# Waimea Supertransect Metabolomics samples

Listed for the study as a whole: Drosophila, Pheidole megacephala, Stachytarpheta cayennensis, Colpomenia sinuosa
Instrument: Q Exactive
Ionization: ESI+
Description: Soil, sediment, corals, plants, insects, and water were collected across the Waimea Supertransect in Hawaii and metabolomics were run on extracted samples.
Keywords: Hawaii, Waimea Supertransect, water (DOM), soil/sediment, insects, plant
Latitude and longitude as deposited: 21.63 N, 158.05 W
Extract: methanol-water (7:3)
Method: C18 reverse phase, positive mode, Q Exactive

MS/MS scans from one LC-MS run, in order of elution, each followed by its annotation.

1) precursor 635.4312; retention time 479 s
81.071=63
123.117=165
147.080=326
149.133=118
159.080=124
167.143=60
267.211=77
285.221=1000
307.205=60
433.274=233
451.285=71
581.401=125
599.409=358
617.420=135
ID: Best ion formula, uncertain: C40H59O6+.
Fragment ions: 81.071: C6H9+; 123.117: C9H15+; 147.080: C10H11O+; 149.133: C11H17+; 159.080: C11H11O+; 167.143: C11H19O+; 267.211: C20H27+; 285.221: C20H29O+; 307.205: C22H27O+; 433.274: C29H37O3+; 451.285: C29H39O4+; 581.401: C40H53O3+ (3 H2O lost); 599.409: C40H55O4+ (2 H2O lost); 617.420: C40H57O5+ (H2O lost)

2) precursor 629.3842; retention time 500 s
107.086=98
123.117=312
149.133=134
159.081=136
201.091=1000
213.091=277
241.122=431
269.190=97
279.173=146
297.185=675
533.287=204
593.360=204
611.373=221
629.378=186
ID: Best ion formula, uncertain: C40H53O6+.
Fragment ions: 107.086: C8H11+; 123.117: C9H15+; 149.133: C11H17+; 159.081: C11H11O+; 201.091: C13H13O2+; 213.091: C14H13O2+; 241.122: C16H17O2+; 269.190: C19H25O+; 297.185: C20H25O2+; 611.373: C40H51O5+ (H2O lost); 629.378: C40H53O6+ (precursor)

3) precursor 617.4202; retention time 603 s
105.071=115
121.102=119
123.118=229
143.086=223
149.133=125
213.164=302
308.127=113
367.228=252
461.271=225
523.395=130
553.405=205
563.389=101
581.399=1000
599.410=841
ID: Ion formula C40H57O5+; adduct and structure open.
Fragment ions: 105.071: C8H9+; 121.102: C9H13+; 123.118: C9H15+; 143.086: C11H11+; 149.133: C11H17+; 213.164: C16H21+; 367.228: C24H31O3+; 461.271: C30H37O4+; 523.395: C38H51O+ (C2H6O4 lost); 553.405: C39H53O2+ (CH2O2 + H2O lost); 563.389: C40H51O2+ (3 H2O lost); 581.399: C40H53O3+ (2 H2O lost); 599.410: C40H55O4+ (H2O lost)

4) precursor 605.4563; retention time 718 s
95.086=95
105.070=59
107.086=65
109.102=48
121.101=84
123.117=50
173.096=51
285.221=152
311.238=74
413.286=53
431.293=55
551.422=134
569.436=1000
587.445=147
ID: Ion formula C40H61O4+; adduct and structure open.
Fragment ions: 95.086: C7H11+; 105.070: C8H9+; 107.086: C8H11+; 109.102: C8H13+; 121.101: C9H13+; 123.117: C9H15+; 173.096: C12H13O+; 285.221: C20H29O+; 311.238: C22H31O+; 569.436: C40H57O2+ (2 H2O lost); 587.445: C40H59O3+ (H2O lost)
